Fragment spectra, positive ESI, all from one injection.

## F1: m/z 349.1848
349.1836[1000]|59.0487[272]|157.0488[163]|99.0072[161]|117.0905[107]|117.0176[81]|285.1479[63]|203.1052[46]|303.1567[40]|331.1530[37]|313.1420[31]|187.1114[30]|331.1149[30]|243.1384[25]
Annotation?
C16H29O8+; most likely C16H28O8 as [M+H]+. No structure assigned. Class: Fatty Acyls. It comes off at 8.6 min.
Fragment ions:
349.1836: precursor
203.1052: C13H15O2+
187.1114: C13H15O+
157.0488: C7H9O4+
117.0905: C6H13O2+
117.0176: C4H5O4+
99.0072: C4H3O3+
59.0487: C3H7O+

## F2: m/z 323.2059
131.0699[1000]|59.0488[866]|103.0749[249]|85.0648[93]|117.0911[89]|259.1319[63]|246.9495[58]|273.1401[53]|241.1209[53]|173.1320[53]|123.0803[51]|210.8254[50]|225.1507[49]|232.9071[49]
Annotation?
C15H31O7+; most likely C15H30O7 as [M+H]+. No structure assigned. Class: Organooxygen compounds. It comes off at 8.6 min.
Fragment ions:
173.1320: C13H17+
131.0699: C6H11O3+
123.0803: C8H11O+
117.0911: C6H13O2+
103.0749: C5H11O2+
85.0648: C5H9O+
59.0488: C3H7O+
Candidates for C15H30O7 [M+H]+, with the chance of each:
16% CC(O)COC(C)COC(C)COC(C)COC(C)C(=O)O (in silico)
3% CC(O)COC(C)COC(C)COC(C)COCCC(=O)O
81% none of these

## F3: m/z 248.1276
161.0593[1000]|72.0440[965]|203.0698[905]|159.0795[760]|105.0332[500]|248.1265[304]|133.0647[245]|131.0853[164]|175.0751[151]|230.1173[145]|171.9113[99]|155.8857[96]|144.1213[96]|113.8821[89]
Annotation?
C14H18NO3+; most likely C14H17NO3 as [M+H]+. No structure assigned. It comes off at 8.7 min.
Fragment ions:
248.1265: precursor
230.1173: C14H16NO2+
203.0698: C12H11O3+
175.0751: C11H11O2+
161.0593: C10H9O2+
159.0795: C11H11O+
133.0647: C9H9O+
131.0853: C10H11+
105.0332: C7H5O+
72.0440: C3H6NO+

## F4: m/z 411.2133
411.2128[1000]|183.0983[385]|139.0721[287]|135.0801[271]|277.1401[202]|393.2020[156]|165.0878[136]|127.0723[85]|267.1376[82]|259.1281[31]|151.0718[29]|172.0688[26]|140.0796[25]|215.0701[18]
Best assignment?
C21H27N6O3+; most likely C21H26N6O3 as [M+H]+. No structure assigned. Class: Benzene and substituted derivatives. It comes off at 8.8 min.
Fragment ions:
411.2128: precursor
393.2020: C21H25N6O2+
277.1401: C12H17N6O2+
215.0701: C13H11O3+
183.0983: C6H11N6O+
165.0878: C6H9N6+
135.0801: C9H11O+
Candidates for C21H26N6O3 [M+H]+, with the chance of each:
21% CC(C)(c1ccc(O)cc1)c1ccc(OCC(O)CNc2nc(N)nc(N)n2)cc1 (in silico)
79% none of these

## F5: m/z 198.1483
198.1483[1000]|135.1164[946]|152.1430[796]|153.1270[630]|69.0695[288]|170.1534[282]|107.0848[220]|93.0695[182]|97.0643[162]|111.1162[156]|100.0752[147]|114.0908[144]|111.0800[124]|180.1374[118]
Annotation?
The ion is C11H20NO2+. It comes off at 8.8 min.
Fragment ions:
198.1483: precursor
180.1374: C11H18NO+
170.1534: C10H20NO+
153.1270: C10H17O+
152.1430: C10H18N+
135.1164: C10H15+
114.0908: C6H12NO+
111.1162: C8H15+
111.0800: C7H11O+
107.0848: C8H11+
100.0752: C5H10NO+
97.0643: C6H9O+
93.0695: C7H9+
69.0695: C5H9+
Candidates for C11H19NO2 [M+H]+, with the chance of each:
11% azacyclododecane-2,12-dione, O=C1CCCCCCCCCC(=O)N1
89% none of these

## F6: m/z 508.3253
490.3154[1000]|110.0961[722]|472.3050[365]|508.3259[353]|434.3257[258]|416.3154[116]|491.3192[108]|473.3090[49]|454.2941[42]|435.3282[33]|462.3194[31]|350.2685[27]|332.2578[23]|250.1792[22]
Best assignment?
The ion is C28H46NO7+. It comes off at 8.9 min.
Fragment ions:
508.3259: precursor
490.3154: C28H44NO6+
472.3050: C28H42NO5+
454.2941: C28H40NO4+
434.3257: C26H44NO4+
416.3154: C26H42NO3+
110.0961: C7H12N+

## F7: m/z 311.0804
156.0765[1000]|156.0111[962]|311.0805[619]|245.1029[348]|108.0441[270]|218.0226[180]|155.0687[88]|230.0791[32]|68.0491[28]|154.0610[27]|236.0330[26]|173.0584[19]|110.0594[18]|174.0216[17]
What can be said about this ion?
Sulfadimethoxine, C12H14N4O4S, [M+H]+, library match (level 2). SMILES COc1cc(NS(=O)(=O)c2ccc(N)cc2)nc(OC)n1. Compound class: Benzenoids / Benzene and substituted derivatives. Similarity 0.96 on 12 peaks. It comes off at 9.0 min.
Fragment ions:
311.0805: precursor
245.1029: C12H13N4O2+
218.0226: C6H8N3O4S+ from *S(=O)(=O)Nc1cc(OC)nc(OC)n1
156.0765: C6H10N3O2+ from *Nc1cc(OC)nc(OC)n1
156.0111: C6H6NO2S+ from *S(=O)(=O)c1ccc(N)cc1
154.0610: C6H8N3O2+ from *Nc1cc(OC)nc(OC)n1
110.0594: C6H8NO+
108.0441: C6H6NO+

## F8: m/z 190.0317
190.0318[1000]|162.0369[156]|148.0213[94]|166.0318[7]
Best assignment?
The ion is C10H8NOS+. It comes off at 9.1 min.
Fragment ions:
190.0318: precursor
162.0369: C9H8NS+
148.0213: C8H6NS+
Candidates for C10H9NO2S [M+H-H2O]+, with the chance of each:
30% 3-(1,3-benzothiazol-2-yl)propanoic acid, O=C(O)CCc1nc2ccccc2s1
70% none of these

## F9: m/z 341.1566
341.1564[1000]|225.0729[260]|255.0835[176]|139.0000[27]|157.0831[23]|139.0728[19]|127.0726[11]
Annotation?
C15H26NaO7+; most likely C15H26O7 as [M+Na]+. No structure assigned. Class: Fatty Acyls. It comes off at 9.2 min.
Fragment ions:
341.1564: precursor
255.0835: C10H16NaO6+
225.0729: C9H14NaO5+
157.0831: C6H14NaO3+
139.0728: C6H12NaO2+
139.0000: C4H4NaO4+
127.0726: C5H12NaO2+
Candidates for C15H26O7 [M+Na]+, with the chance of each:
11% CCC(CO)(CO)COC(=O)C=CC(=O)OCC(C)(C)CO (in silico)
89% none of these

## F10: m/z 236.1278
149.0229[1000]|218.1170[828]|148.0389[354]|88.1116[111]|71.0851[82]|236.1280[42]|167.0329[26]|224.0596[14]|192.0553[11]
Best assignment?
C13H18NO3+; most likely C13H17NO3 as [M+H]+. No structure assigned. Class: Benzene and substituted derivatives. It comes off at 9.3 min.
Fragment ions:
236.1280: precursor
218.1170: C13H16NO2+
149.0229: C8H5O3+
148.0389: C8H6NO2+
88.1116: C5H14N+
71.0851: C5H11+
Candidates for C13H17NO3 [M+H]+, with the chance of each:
20% 2-(2-methylbutylcarbamoyl)benzoic acid, CCC(C)CNC(=O)c1ccccc1C(=O)O
5% 2-(3-methylbutylcarbamoyl)benzoic acid, CC(C)CCNC(=O)c1ccccc1C(=O)O
75% none of these

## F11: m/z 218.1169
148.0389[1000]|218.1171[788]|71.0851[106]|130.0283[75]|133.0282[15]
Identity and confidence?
The ion is C13H16NO2+. It comes off at 9.3 min.
Fragment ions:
218.1171: precursor
148.0389: C8H6NO2+
71.0851: C5H11+
Candidates, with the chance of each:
17% 2-pentylisoindole-1,3-dione, CCCCCN1C(=O)c2ccccc2C1=O as [M+H]+
5% 2-(2,2-dimethylpropyl)isoindole-1,3-dione, CC(C)(C)CN1C(=O)c2ccccc2C1=O as [M+H]+
5% 2-[(2S)-2-methylbutyl]isoindole-1,3-dione, CCC(C)CN1C(=O)c2ccccc2C1=O as [M+H]+
5% 2-(3-methylbutyl)isoindole-1,3-dione, CC(C)CCN1C(=O)c2ccccc2C1=O as [M+H]+
3% 2-(3-methylbutylcarbamoyl)benzoic acid, CC(C)CCNC(=O)c1ccccc1C(=O)O as [M+H-H2O]+
65% none of these

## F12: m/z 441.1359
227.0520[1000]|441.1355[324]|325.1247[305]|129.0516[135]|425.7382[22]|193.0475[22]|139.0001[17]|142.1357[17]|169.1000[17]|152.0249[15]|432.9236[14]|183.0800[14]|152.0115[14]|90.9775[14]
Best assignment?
C18H26NaO11+; most likely C18H26O11 as [M+Na]+. No structure assigned. Class: Carboxylic acids and derivatives. It comes off at 9.3 min.
Fragment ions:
441.1355: precursor
325.1247: C14H22NaO7+
227.0520: C8H12NaO6+
129.0516: C4H10NaO3+

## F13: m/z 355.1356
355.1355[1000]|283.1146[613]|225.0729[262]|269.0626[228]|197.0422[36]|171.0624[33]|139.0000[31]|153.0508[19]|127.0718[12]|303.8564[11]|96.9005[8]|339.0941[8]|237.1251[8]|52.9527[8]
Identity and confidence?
C15H24NaO8+; most likely C15H24O8 as [M+Na]+. No structure assigned. Class: Carboxylic acids and derivatives. It comes off at 9.4 min.
Fragment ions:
355.1355: precursor
283.1146: C12H20NaO6+
269.0626: C10H14NaO7+
225.0729: C9H14NaO5+
197.0422: C7H10NaO5+
171.0624: C6H12NaO4+
139.0000: C4H4NaO4+

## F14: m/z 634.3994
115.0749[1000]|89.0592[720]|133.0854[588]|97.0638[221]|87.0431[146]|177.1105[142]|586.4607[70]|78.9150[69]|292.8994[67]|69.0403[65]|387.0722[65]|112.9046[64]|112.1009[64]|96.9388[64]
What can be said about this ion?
C28H60NO14+; most likely C28H56O14 as [M+NH4]+. No structure assigned. It comes off at 9.4 min.
Fragment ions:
133.0854: C6H13O3+
115.0749: C6H11O2+
97.0638: C6H9O+
89.0592: C4H9O2+
87.0431: C4H7O2+
Candidates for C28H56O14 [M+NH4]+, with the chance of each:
28% CCCC(=O)OCCOCCOCCOCCOCCOCCOCCOCCOCCOCCOCCOCCO
4% O=C(O)CCCCCOCCOCCOCCOCCOCCOCCOCCOCCOCCOCCOCCO (in silico)
68% none of these

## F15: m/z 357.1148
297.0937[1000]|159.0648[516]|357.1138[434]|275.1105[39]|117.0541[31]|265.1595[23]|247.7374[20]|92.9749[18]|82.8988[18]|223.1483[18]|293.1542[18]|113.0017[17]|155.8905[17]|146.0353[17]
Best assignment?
C14H22NaO9+; most likely C14H22O9 as [M+Na]+. No structure assigned. It comes off at 9.5 min.
Fragment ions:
357.1138: precursor
297.0937: C12H18NaO7+
159.0648: C7H11O4+
Candidates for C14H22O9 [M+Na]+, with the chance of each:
43% [2-acetyloxy-3-(2,3-diacetyloxypropoxy)propyl] acetate, CC(=O)OCC(COCC(COC(C)=O)OC(C)=O)OC(C)=O
13% CC(=O)OCC(COC(C)=O)OCC(COC(C)=O)OC(C)=O
9% CC(=O)OCC(COC(C)=O)OC(COC(C)=O)COC(C)=O
35% none of these

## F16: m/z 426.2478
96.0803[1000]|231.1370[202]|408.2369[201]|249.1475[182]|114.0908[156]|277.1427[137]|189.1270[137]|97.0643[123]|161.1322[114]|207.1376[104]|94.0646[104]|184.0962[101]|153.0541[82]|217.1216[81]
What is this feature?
The ion is C22H36NO7+. It comes off at 9.6 min.
Fragment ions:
408.2369: C22H34NO6+
277.1427: C16H21O4+
249.1475: C15H21O3+
231.1370: C15H19O2+
217.1216: C14H17O2+
207.1376: C13H19O2+
189.1270: C13H17O+
184.0962: C9H14NO3+
161.1322: C12H17+
153.0541: C8H9O3+
114.0908: C6H12NO+
97.0643: C6H9O+
96.0803: C6H10N+
94.0646: C6H8N+

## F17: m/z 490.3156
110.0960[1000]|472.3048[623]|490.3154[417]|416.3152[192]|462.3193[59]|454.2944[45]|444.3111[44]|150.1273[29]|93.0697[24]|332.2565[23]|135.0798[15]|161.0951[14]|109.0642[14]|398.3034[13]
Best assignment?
The ion is C28H44NO6+. It comes off at 9.7 min.
Fragment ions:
490.3154: precursor
472.3048: C28H42NO5+
462.3193: C27H44NO5+
454.2944: C28H40NO4+
444.3111: C27H42NO4+
416.3152: C26H42NO3+
110.0960: C7H12N+

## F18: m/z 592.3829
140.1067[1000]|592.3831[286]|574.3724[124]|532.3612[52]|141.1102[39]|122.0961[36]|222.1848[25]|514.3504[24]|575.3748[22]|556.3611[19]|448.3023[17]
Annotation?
The ion is C33H54NO8+. It comes off at 9.8 min.
Fragment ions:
592.3831: precursor
574.3724: C33H52NO7+
532.3612: C31H50NO6+
140.1067: C8H14NO+

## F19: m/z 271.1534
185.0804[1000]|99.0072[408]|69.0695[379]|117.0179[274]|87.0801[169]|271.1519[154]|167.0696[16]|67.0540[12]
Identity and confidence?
Ion formula probably C14H23O5+. It comes off at 9.8 min.
Fragment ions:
271.1519: precursor
185.0804: C9H13O4+
117.0179: C4H5O4+
99.0072: C4H3O3+
87.0801: C5H11O+
69.0695: C5H9+

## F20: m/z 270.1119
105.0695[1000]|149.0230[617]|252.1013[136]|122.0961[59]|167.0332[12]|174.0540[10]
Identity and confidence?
C16H16NO3+; most likely C16H15NO3 as [M+H]+. No structure assigned. Class: Benzene and substituted derivatives. It comes off at 10.0 min.
Fragment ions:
252.1013: C16H14NO2+
149.0230: C8H5O3+
122.0961: C8H12N+
105.0695: C8H9+
Candidates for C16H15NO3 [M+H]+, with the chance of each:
48% N-Phenethyl-phthalamic acid, O=C(O)c1ccccc1C(=O)NCCc1ccccc1
52% none of these

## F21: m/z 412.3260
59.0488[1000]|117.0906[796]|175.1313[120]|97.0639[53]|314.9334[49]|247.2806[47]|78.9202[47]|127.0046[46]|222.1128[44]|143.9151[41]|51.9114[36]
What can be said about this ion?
C20H46NO7+; most likely C20H42O7 as [M+NH4]+. No structure assigned. Class: Organooxygen compounds. It comes off at 10.1 min.
Fragment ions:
117.0906: C6H13O2+
97.0639: C6H9O+
59.0488: C3H7O+
Candidates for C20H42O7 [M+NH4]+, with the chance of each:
24% CCOC(C)COC(C)COC(C)COC(C)COC(C)COC(C)CO
20% CCOCC(C)OCC(C)OCC(C)OCC(C)OCC(C)OCC(C)O
56% none of these

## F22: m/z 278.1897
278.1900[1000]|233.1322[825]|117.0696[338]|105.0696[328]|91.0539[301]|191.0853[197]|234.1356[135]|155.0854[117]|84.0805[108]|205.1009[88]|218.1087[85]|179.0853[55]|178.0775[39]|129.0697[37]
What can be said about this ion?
Putatively Amitriptyline (C20H23N, [M+H]+): CN(C)CCC=C1c2ccccc2CCc2ccccc21. Class: Benzenoids > Dibenzocycloheptenes. It comes off at 10.1 min.
Fragment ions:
278.1900: precursor
233.1322: C18H17+
218.1087: C17H14+•
205.1009: C16H13+ from *C=C1c2ccccc2CCc2ccccc21
191.0853: C15H11+
179.0853: C14H11+
155.0854: C12H11+
129.0697: C10H9+
117.0696: C9H9+
105.0696: C8H9+
91.0539: C7H7+ benzyl/tropylium
84.0805: C5H10N+

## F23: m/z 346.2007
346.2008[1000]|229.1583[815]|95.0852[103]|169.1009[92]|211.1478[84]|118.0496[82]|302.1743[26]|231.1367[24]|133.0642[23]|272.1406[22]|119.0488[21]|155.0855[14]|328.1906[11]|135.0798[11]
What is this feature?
The ion is C20H28NO4+. It comes off at 10.1 min.
Fragment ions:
346.2008: precursor
229.1583: C16H21O+
211.1478: C16H19+
169.1009: C13H13+
118.0496: C4H8NO3+
95.0852: C7H11+

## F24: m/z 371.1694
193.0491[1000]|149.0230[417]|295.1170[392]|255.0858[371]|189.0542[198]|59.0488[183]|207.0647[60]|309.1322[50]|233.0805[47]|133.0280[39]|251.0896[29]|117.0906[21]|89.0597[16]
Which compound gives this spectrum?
The ion is C18H27O8+. Class: Benzene and substituted derivatives. It comes off at 10.2 min.
Fragment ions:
309.1322: C16H21O6+
295.1170: C15H19O6+
255.0858: C12H15O6+
207.0647: C11H11O4+
193.0491: C10H9O4+
189.0542: C11H9O3+
149.0230: C8H5O3+
59.0488: C3H7O+

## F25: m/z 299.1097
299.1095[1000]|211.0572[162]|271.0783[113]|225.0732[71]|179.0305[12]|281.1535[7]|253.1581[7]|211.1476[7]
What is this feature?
Best structure, with high confidence: Triethyl citrate, CCOC(=O)CC(O)(CC(=O)OCC)C(=O)OCC (C12H20O7, [M+Na]+). Class: Carboxylic acids and derivatives. It comes off at 10.3 min.
Fragment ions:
299.1095: precursor
271.0783: C10H16NaO7+
225.0732: C9H14NaO5+
211.0572: C8H12NaO5+
179.0305: C7H8NaO4+
Candidates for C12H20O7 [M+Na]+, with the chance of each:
93% Triethyl citrate, CCOC(=O)CC(O)(CC(=O)OCC)C(=O)OCC
7% none of these

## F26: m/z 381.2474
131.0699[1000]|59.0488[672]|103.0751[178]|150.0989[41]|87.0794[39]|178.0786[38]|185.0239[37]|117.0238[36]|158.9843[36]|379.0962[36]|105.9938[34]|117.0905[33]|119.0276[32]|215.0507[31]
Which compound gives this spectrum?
C18H37O8+; most likely C18H36O8 as [M+H]+. No structure assigned. Class: Organooxygen compounds. It comes off at 10.3 min.
Fragment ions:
131.0699: C6H11O3+
103.0751: C5H11O2+
59.0488: C3H7O+
Candidates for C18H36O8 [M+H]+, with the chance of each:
18% CC(O)COC(C)COC(C)COC(C)COC(C)COC(C)C(=O)O (in silico)
5% CC(O)COC(C)COC(C)COC(C)C(=O)OC(C)COC(C)CO
3% CC(O)COC(C)COC(C)COC(C)COC(C)COCCC(=O)O
74% none of these

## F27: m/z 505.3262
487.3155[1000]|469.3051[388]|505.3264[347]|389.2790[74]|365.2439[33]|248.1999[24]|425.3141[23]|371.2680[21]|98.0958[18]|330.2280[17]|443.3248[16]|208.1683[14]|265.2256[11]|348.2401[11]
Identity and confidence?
The ion is C28H45N2O6+. It comes off at 10.3 min.
Fragment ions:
505.3264: precursor
487.3155: C28H43N2O5+
469.3051: C28H41N2O4+
389.2790: C23H37N2O3+

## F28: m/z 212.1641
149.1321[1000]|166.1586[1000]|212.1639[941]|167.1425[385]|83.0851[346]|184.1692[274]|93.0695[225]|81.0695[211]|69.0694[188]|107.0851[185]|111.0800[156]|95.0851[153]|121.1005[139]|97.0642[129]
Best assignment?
The ion is C12H22NO2+. It comes off at 10.4 min.
Fragment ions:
212.1639: precursor
184.1692: C11H22NO+
167.1425: C11H19O+
166.1586: C11H20N+
149.1321: C11H17+
121.1005: C9H13+
111.0800: C7H11O+
107.0851: C8H11+
97.0642: C6H9O+
95.0851: C7H11+
93.0695: C7H9+
83.0851: C6H11+
81.0695: C6H9+
69.0694: C5H9+

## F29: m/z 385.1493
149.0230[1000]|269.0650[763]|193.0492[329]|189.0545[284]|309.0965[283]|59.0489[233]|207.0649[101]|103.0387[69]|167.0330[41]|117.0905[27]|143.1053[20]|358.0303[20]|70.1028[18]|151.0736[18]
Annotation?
C18H25O9+; most likely C18H24O9 as [M+H]+. No structure assigned. Class: Benzene and substituted derivatives. It comes off at 10.5 min.
Fragment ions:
309.0965: C15H17O7+
269.0650: C12H13O7+
207.0649: C11H11O4+
193.0492: C10H9O4+
189.0545: C11H9O3+
167.0330: C8H7O4+
149.0230: C8H5O3+
103.0387: C4H7O3+
59.0489: C3H7O+

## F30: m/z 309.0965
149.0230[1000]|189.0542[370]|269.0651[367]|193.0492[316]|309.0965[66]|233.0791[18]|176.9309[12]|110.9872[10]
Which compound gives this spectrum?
The ion is C15H17O7+. It comes off at 10.5 min.
Fragment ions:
309.0965: precursor
269.0651: C12H13O7+
193.0492: C10H9O4+
189.0542: C11H9O3+
149.0230: C8H5O3+

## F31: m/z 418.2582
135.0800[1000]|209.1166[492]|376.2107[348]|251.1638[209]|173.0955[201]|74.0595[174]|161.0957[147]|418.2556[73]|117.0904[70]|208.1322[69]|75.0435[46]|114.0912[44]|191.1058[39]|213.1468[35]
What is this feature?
C24H36NO5+; most likely C24H35NO5 as [M+H]+. No structure assigned. Class: Benzene and substituted derivatives. It comes off at 10.6 min.
Fragment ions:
418.2556: precursor
376.2107: C21H30NO5+
251.1638: C15H23O3+
209.1166: C12H17O3+
208.1322: C12H18NO2+
173.0955: C12H13O+
161.0957: C11H13O+
135.0800: C9H11O+
117.0904: C6H13O2+
114.0912: C6H12NO+
75.0435: C3H7O2+
74.0595: C3H8NO+
Candidates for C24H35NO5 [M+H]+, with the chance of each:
14% CC(C)OCC(O)COc1ccc(C(C)(C)c2ccc(OCC(O)CN)cc2)cc1 (in silico)
86% none of these

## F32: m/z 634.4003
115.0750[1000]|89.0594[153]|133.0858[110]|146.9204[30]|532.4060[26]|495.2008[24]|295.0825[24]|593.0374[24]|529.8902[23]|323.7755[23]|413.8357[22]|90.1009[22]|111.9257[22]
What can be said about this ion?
C28H60NO14+; most likely C28H56O14 as [M+NH4]+. No structure assigned. It comes off at 10.6 min.
Fragment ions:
133.0858: C6H13O3+
115.0750: C6H11O2+
89.0594: C4H9O2+
Candidates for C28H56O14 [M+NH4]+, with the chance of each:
48% CCCC(=O)OCCOCCOCCOCCOCCOCCOCCOCCOCCOCCOCCOCCO
52% none of these

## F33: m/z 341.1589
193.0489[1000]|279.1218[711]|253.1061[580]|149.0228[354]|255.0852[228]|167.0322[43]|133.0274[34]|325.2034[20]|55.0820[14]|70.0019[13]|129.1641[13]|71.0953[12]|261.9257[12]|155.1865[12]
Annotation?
C17H25O7+; most likely C17H24O7 as [M+H]+. No structure assigned. Class: Benzene and substituted derivatives. It comes off at 10.8 min.
Fragment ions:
279.1218: C15H19O5+
255.0852: C12H15O6+
253.1061: C13H17O5+
193.0489: C10H9O4+
149.0228: C8H5O3+

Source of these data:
Source given for the study: environmental samples
Acquired on: Q Exactive
Preparation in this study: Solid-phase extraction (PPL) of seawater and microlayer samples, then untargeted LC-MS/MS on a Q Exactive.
Material: sea surface microlayer
Extract: solid-phase extraction (PPL)
Setting: seaspray mesocosm
Study: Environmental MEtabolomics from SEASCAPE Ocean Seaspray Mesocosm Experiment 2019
